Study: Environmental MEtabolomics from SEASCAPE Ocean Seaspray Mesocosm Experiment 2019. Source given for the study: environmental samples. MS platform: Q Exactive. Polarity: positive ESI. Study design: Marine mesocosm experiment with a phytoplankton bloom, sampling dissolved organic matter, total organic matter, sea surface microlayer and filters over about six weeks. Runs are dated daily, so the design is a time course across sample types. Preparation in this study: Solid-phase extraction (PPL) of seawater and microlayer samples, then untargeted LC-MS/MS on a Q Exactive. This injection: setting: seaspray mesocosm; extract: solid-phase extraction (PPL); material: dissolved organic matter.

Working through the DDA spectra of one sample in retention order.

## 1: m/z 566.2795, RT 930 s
strong (>30%): 69.0332 [C4H5O+] 155.0701 [C8H11O3+]
medium (5-30%): 87.0437 [C4H7O2+] 101.0592 [C5H9O2+] 119.0702 [C5H11O3+] 173.0808 [C8H13O4+]
weak (<5%): 105.0544
-> Ion C25H44NO13+, likely [M+NH4]+ of C25H40O13; structure open.
Possible structures for C25H40O13 [M+NH4]+ (probability): COC(=O)CC(C)OC(=O)CC(C)OC(=O)CC(C)OC(=O)CC(C)OC(=O)CC(C)OC(=O)CC(C)O (in silico): 0.20 | none of these: 0.80

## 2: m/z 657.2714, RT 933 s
strong (>30%): 195.0624 [C8H12NaO4+] 209.0780 [C9H14NaO4+] 281.0991 [C12H18NaO6+] 295.1147 [C13H20NaO6+] 299.1096 [C12H20NaO7+] 367.1356 [C16H24NaO8+] 381.1512 [C17H26NaO8+]
medium (5-30%): 213.0730 [C8H14NaO5+] 282.1031 296.1180 313.1254 [C13H22NaO7+] 368.1397 382.1553 385.1462 [C16H26NaO9+] 399.1616 [C17H28NaO9+] 467.1875 [C21H32NaO10+] 485.1977 [C21H34NaO11+] 553.2248
-> Ion C29H46NaO15+, likely [M+Na]+ of C29H46O15; structure open. Likely class: Carboxylic acids and derivatives.
Possible structures for C29H46O15 [M+Na]+ (probability): COC(=O)CC(C)OC(=O)CC(C)OC(=O)CC(C)OC(=O)CC(C)OC(=O)CC(C)OC(=O)CC(C)OC(=O)CC(C)O (in silico): 0.18 | none of these: 0.82

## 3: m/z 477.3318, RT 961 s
strong (>30%): 182.1176 [C10H16NO2+] 199.1441 [C10H19N2O2+] 200.1281 [C10H18NO3+] 217.1547 [C10H21N2O3+] 248.1646 [C15H22NO2+] 304.2271 [C19H30NO2+] 347.1965 [C19H27N2O4+] 403.2588 [C23H35N2O4+]
medium (5-30%): 96.0806 [C6H10N+] 100.0392 [C4H6NO2+] 100.1118 [C6H14N+] 117.1386 [C6H17N2+] 163.1116 [C11H15O+] 219.1744 [C15H23O+] 321.2533 [C19H33N2O2+]
weak (<5%): 149.0601 [C9H9O2+] 265.1923 377.3191
-> Ion C27H45N2O5+, likely [M+H]+ of C27H44N2O5; structure open.
Possible structures for C27H44N2O5 [M+H]+ (probability): CC(C)(C)c1cc(CCC(=O)NCCCCCCNC(=O)CCC(=O)O)cc(C(C)(C)C)c1O (in silico): 0.21 | none of these: 0.79

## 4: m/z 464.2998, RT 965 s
strong (>30%): 106.0496 [C3H8NO3+] 107.0855 [C8H11+] 109.1011 [C8H13+] 121.1010 [C9H13+] 135.1168 [C10H15+] 145.1013 [C11H13+] 147.1168 [C11H15+] 151.1116 [C10H15O+] 159.1172 [C12H15+] 161.1321 [C12H17+] 171.1170 [C13H15+] 173.1324 [C13H17+] 185.1324 [C14H17+] 214.1437 [C11H20NO3+] 240.1606 241.1950 [C18H25+]
medium (5-30%): 95.0852 [C7H11+] 364.2465 [C21H34NO4+]
-> The ion is C26H42NO6+.

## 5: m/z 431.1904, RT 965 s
strong (>30%): 69.0332 [C4H5O+]
medium (5-30%): 87.0437 [C4H7O2+] 155.0701 [C8H11O3+]
weak (<5%): 263.1636
-> The ion is C20H31O10+. Likely class: Carboxylic acids and derivatives.

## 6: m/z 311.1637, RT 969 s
strong (>30%): 237.1272 [C17H17O+]
medium (5-30%): 251.1429 [C18H19O+] 279.1375 [C19H19O2+] 296.1399 311.1625 [C20H23O3+ (precursor)]
weak (<5%): 209.1166 [C12H17O3+] 209.1329
-> The ion is C20H23O3+.

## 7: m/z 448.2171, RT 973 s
strong (>30%): 69.0332 [C4H5O+] 155.0701 [C8H11O3+]
medium (5-30%): 87.0438 [C4H7O2+]
weak (<5%): 70.0365 173.0807
-> Ion C20H34NO10+, likely [M+NH4]+ of C20H30O10; structure open.

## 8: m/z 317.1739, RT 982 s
strong (>30%): 145.1004 [C11H13+] 183.1165 [C14H15+] 197.0948 [C14H13O+] 201.0898 [C13H13O2+] 201.1270 [C14H17O+] 211.1107 [C15H15O+] 215.1059 [C14H15O2+] 215.1421 [C15H19O+] 225.1273 [C16H17O+] 239.1425 [C17H19O+] 243.1359 257.1144 257.1529 [C17H21O2+] 271.1683 [C18H23O2+] 285.1482 [C18H21O3+] 299.1642 [C19H23O3+] 299.1997 317.1746 [C19H25O4+ (precursor)]
-> The ion is C19H25O4+.

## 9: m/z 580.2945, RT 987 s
strong (>30%): 69.0332 [C4H5O+]
medium (5-30%): 83.0489 [C5H7O+] 87.0437 [C4H7O2+] 101.0593 [C5H9O2+] 119.0698 [C5H11O3+] 155.0700 [C8H11O3+] 169.0848 [C9H13O3+] 173.0802 [C8H13O4+]
weak (<5%): 105.0542 [C4H9O3+] 115.0744 [C6H11O2+] 187.0960
-> Ion C26H46NO13+, likely [M+NH4]+ of C26H42O13; structure open.

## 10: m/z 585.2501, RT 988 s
strong (>30%): 209.0782 [C9H14NaO4+] 213.0731 [C8H14NaO5+] 295.1149 [C13H20NaO6+] 299.1097 [C12H20NaO7+] 309.1307 [C14H22NaO6+] 395.1672 [C18H28NaO8+]
medium (5-30%): 195.0626 [C8H12NaO4+] 223.0940 [C10H16NaO4+] 227.0894 [C9H16NaO5+] 281.0992 [C12H18NaO6+] 296.1180 313.1255 [C13H22NaO7+] 381.1515 [C17H26NaO8+] 385.1467 [C16H26NaO9+] 399.1617 [C17H28NaO9+] 481.2038 [C22H34NaO10+] 485.1981 [C21H34NaO11+] 585.2528 [C26H42NaO13+ (precursor)]
-> Ion C26H42NaO13+, likely [M+Na]+ of C26H42O13; structure open.

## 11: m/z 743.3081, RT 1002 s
strong (>30%): 195.0624 [C8H12NaO4+] 281.0991 [C12H18NaO6+] 295.1147 [C13H20NaO6+] 299.1095 [C12H20NaO7+] 367.1356 [C16H24NaO8+] 381.1514 [C17H26NaO8+] 467.1879 [C21H32NaO10+]
medium (5-30%): 209.0781 [C9H14NaO4+] 213.0730 [C8H14NaO5+] 282.1026 296.1183 313.1252 [C13H22NaO7+] 382.1545 385.1461 [C16H26NaO9+] 399.1615 [C17H28NaO9+] 453.1726 [C20H30NaO10+] 485.1989 553.2247
-> Ion C33H52NaO17+, likely [M+Na]+ of C33H52O17; structure open.
Possible structures for C33H52O17 [M+Na]+ (probability): COC(=O)CC(C)OC(=O)CC(C)OC(=O)CC(C)OC(=O)CC(C)OC(=O)CC(C)OC(=O)CC(C)OC(=O)CC(C)OC(=O)CC(C)O (in silico): 0.16 | none of these: 0.84

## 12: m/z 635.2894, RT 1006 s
strong (>30%): 69.0332 [C4H5O+]
medium (5-30%): 87.0436 [C4H7O2+] 119.0697 [C5H11O3+] 149.0236 [C8H5O3+] 155.0697 [C8H11O3+] 157.0487 [C7H9O4+] 306.3491 355.8666
weak (<5%): 52.9884 71.9345 217.0867 230.0766 299.7233 432.7182 508.2945
-> Ion C29H47O15+, likely [M+H]+ of C29H46O15; structure open. Another ion of the same compound would help confirm this.

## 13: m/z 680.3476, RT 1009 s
strong (>30%): 69.0331 [C4H5O+] 155.0700 [C8H11O3+]
medium (5-30%): 87.0436 [C4H7O2+] 101.0592 [C5H9O2+] 173.0811 [C8H13O4+]
weak (<5%): 70.0367 119.0703 156.0734
-> Ion C31H54NO15+, likely [M+NH4]+ of C31H50O15; structure open.
Possible structures for C31H50O15 [M+NH4]+ (probability): CCOC(=O)CC(C)OC(=O)CC(C)OC(=O)CC(C)OC(=O)CC(C)OC(=O)CC(C)OC(=O)CC(C)OC(=O)CC(C)OC (in silico): 0.13 | CC(O)CC(=O)OC(C)CC(=O)OC(C)CC(=O)OC(C)CC(=O)OC(C)CC(=O)OC(C)CC(=O)OC(C)CC(=O)OC(C)C (in silico): 0.10 | none of these: 0.77

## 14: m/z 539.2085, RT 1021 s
strong (>30%): 195.0628 [C8H12NaO4+] 281.0995 [C12H18NaO6+] 367.1363 [C16H24NaO8+]
medium (5-30%): 282.1028 368.1397 453.1731 539.2093 [C24H36NaO12+ (precursor)]
weak (<5%): 454.1762
-> The ion is C24H36NaO12+.

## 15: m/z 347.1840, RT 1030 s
strong (>30%): 347.1829 [C20H27O5+ (precursor)]
medium (5-30%): 119.0853 [C9H11+] 121.1006 [C9H13+] 157.1012 [C12H13+] 161.0951 [C11H13O+] 187.1107 [C13H15O+] 195.1166 [C15H15+] 199.1116 [C14H15O+] 213.1272 [C15H17O+] 219.1374 [C14H19O2+] 227.1070 [C15H15O2+] 227.1434 [C16H19O+] 231.1368 [C15H19O2+] 241.1222 [C16H17O2+] 255.1391 269.1532 [C18H21O2+] 329.1751 329.2091
-> The ion is C20H27O5+.

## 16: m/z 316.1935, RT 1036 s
strong (>30%): 169.1042 [C10H17S+] 215.1095 [C11H19O2S+]
medium (5-30%): 57.0695 [C4H9+] 127.0571 [C7H11S+] 135.1169 [C10H15+] 157.1031 186.1306 [C10H20NS+] 232.1361 [C11H22NO2S+]
weak (<5%): 113.0411 [C6H9S+] 138.1269 [C9H16N+] 181.1211 [C11H17O2+] 187.1129 298.1864
-> Ion C16H30NO3S+, likely [M+H]+ of C16H29NO3S; structure open.

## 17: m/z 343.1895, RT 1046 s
strong (>30%): 149.0593 [C9H9O2+] 191.0698 [C11H11O3+] 269.1529 [C18H21O2+] 311.1634 [C20H23O3+]
medium (5-30%): 133.1010 [C10H13+] 163.0748 [C10H11O2+] 193.0496 [C10H9O4+] 199.1117 [C14H15O+] 223.1478 [C17H19+] 225.1291 227.1068 [C15H15O2+] 241.1217 [C16H17O2+] 241.1579 [C17H21O+] 251.1424 [C18H19O+] 265.1590 [C19H21O+] 283.1688 [C19H23O2+] 325.1229 343.1886 [C21H27O4+ (precursor)]
-> The ion is C21H27O4+.

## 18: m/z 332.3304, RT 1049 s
strong (>30%): 240.2682 [C16H34N+] 332.3307 [C23H42N+ (precursor)]
medium (5-30%): 91.0539 [C7H7+]
weak (<5%): 58.0649 [C3H8N+]
-> The ion is C23H42N+.

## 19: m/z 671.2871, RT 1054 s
strong (>30%): 209.0780 [C9H14NaO4+] 281.0990 [C12H18NaO6+] 295.1147 [C13H20NaO6+] 381.1513 [C17H26NaO8+]
medium (5-30%): 195.0624 [C8H12NaO4+] 213.0728 [C8H14NaO5+] 223.0938 [C10H16NaO4+] 296.1181 299.1096 [C12H20NaO7+] 309.1302 [C14H22NaO6+] 313.1255 [C13H22NaO7+] 367.1362 [C16H24NaO8+] 385.1463 [C16H26NaO9+] 395.1668 [C18H28NaO8+] 399.1619 [C17H28NaO9+] 467.1871 [C21H32NaO10+] 481.2034 [C22H34NaO10+] 485.1983 [C21H34NaO11+]
-> Ion C30H48NaO15+, likely [M+Na]+ of C30H48O15; structure open.

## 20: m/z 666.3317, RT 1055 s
strong (>30%): 69.0331 [C4H5O+]
medium (5-30%): 83.0487 [C5H7O+] 87.0437 [C4H7O2+] 101.0592 [C5H9O2+] 155.0699 [C8H11O3+] 169.0844
weak (<5%): 105.0537 173.0792 443.1287
-> Ion C30H52NO15+, likely [M+NH4]+ of C30H48O15; structure open.

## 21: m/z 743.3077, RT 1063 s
strong (>30%): 195.0624 [C8H12NaO4+] 281.0991 [C12H18NaO6+] 282.1025 [C21H14O+•] 295.1148 [C13H20NaO6+] 296.1181 [C22H16O+•] 367.1357 [C16H24NaO8+] 368.1391 [C25H20O3+•] 381.1511 [C17H26NaO8+] 382.1546 [C26H22O3+•]
medium (5-30%): 196.0658 209.0779 [C9H14NaO4+] 213.0728 [C8H14NaO5+] 283.1041 299.1098 [C12H20NaO7+] 300.1130 [C21H16O2+•] 385.1465 [C16H26NaO9+] 386.1499 [C25H22O4+•] 468.1913
-> Ion C33H52NaO17+, likely [M+Na]+ of C33H52O17; structure open.
Possible structures for C33H52O17 [M+Na]+ (probability): COC(=O)CC(C)OC(=O)CC(C)OC(=O)CC(C)OC(=O)CC(C)OC(=O)CC(C)OC(=O)CC(C)OC(=O)CC(C)OC(=O)CC(C)O (in silico): 0.16 | none of these: 0.84

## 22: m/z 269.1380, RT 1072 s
strong (>30%): 209.1170 [C12H17O3+]
medium (5-30%): 111.0437 [C6H7O2+] 115.0387 [C5H7O3+] 153.0543 [C8H9O3+] 181.0493 [C9H9O4+] 191.1066 [C12H15O2+] 211.0156 237.1116 [C13H17O4+]
weak (<5%): 81.0697 95.0850 109.1007 [C8H13+] 181.0873 195.1155 199.1117 223.1480 227.1434 241.1218 241.1586
-> Ion C14H21O5+, likely [M+H]+ of C14H20O5; structure open.
Possible structures for C14H20O5 [M+H]+ (probability): methyl 5-(4,4-dimethyl-2,6-dioxocyclohexyl)-5-oxopentanoate, COC(=O)CCCC(=O)C1C(=O)CC(C)(C)CC1=O: 0.17 | COC(=O)CC1CCOC(=O)C12CC(C)(C)CC2=O: 0.12 | COC(=O)CCC(O)=C1C(=O)CC(C)(C)C(C)C1=O (in silico): 0.04 | none of these: 0.67

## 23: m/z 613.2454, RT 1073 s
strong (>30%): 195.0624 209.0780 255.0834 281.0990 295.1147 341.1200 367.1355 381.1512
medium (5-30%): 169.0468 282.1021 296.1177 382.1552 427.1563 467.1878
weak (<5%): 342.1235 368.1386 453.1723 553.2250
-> Not annotated.

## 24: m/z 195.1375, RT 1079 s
strong (>30%): 127.0751 [C7H11O2+] 139.0752 [C8H11O2+] 195.1377 [C12H19O2+ (precursor)]
medium (5-30%): 57.0696 [C4H9+] 111.0802 [C7H11O+] 167.1428 [C11H19O+] 177.1272 [C12H17O+]
weak (<5%): 69.0697 [C5H9+] 93.0696 [C7H9+] 95.0852 107.0851 109.0646 121.0646 135.1166 [C10H15+] 149.1323 [C11H17+] 153.1271 [C10H17O+] 159.1166 [C12H15+]
-> The ion is C12H19O2+.

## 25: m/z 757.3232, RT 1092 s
strong (>30%): 195.0625 [C8H12NaO4+] 209.0780 [C9H14NaO4+] 281.0992 [C12H18NaO6+] 295.1147 [C13H20NaO6+] 381.1513 [C17H26NaO8+]
medium (5-30%): 213.0730 [C8H14NaO5+] 296.1184 299.1095 [C12H20NaO7+] 309.1302 [C14H22NaO6+] 313.1248 [C13H22NaO7+] 367.1358 [C16H24NaO8+] 382.1550 385.1459 [C16H26NaO9+] 395.1671 [C18H28NaO8+] 399.1625 [C17H28NaO9+] 467.1875 [C21H32NaO10+] 471.1833 481.2041
-> Ion C34H54NaO17+, likely [M+Na]+ of C34H54O17; structure open.

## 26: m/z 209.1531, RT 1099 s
strong (>30%): 209.1537 [C13H21O2+ (precursor)]
weak (<5%): 93.0698 [C7H9+] 97.0646 [C6H9O+] 107.0851 [C8H11+] 111.0800 [C7H11O+] 121.1010 [C9H13+] 125.0959 [C8H13O+] 135.0806 [C9H11O+] 135.1164 [C10H15+] 139.1113 [C9H15O+] 149.0955 [C10H13O+] 153.0903 [C9H13O2+] 153.1267 [C10H17O+] 167.0849 181.0647 181.1006 193.1223 [C12H17O2+] 194.1084
-> The ion is C13H21O2+.

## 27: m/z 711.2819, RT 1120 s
strong (>30%): 195.0623 [C8H12NaO4+] 281.0990 [C12H18NaO6+] 367.1355 [C16H24NaO8+] 453.1720 [C20H30NaO10+]
medium (5-30%): 282.1022 368.1390 539.2084 [C24H36NaO12+]
weak (<5%): 454.1758 625.2459 711.2811 [C32H48NaO16+ (precursor)]
-> The ion is C32H48NaO16+.

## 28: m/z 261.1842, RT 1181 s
strong (>30%): 261.1846 [C17H25O2+ (precursor)]
medium (5-30%): 205.1221 [C13H17O2+] 219.1742 [C15H23O+]
weak (<5%): 57.0699 [C4H9+] 121.1014 [C9H13+] 145.1013 [C11H13+] 149.0599 [C9H9O2+] 159.1169 [C12H15+] 163.1118 [C11H15O+] 169.1010 173.0964 [C12H13O+] 177.1269 [C12H17O+] 187.1109 [C13H15O+] 201.0912 201.1270 [C14H17O+] 233.1329 246.1039 246.1401
-> Ion C17H25O2+, likely [M+H]+ of C17H24O2; structure open.

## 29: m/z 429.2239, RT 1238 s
strong (>30%): 129.0907 [C7H13O2+] 169.0834 [C7H14NaO3+] 189.0156 [C8H6NaO4+] 301.1409 [C16H22NaO4+] 317.0990 [C15H18NaO6+]
medium (5-30%): 69.0695 [C5H9+] 95.0847 [C7H11+] 97.0641 [C6H9O+] 105.0690 [C8H9+] 109.1004 [C8H13+] 135.1163 [C10H15+] 171.0039 189.0919 205.9270 233.1319 [C18H17+] 326.1946 359.0299 380.3166
-> Ion C23H34NaO6+, likely [M+Na]+ of C23H34O6; structure open.
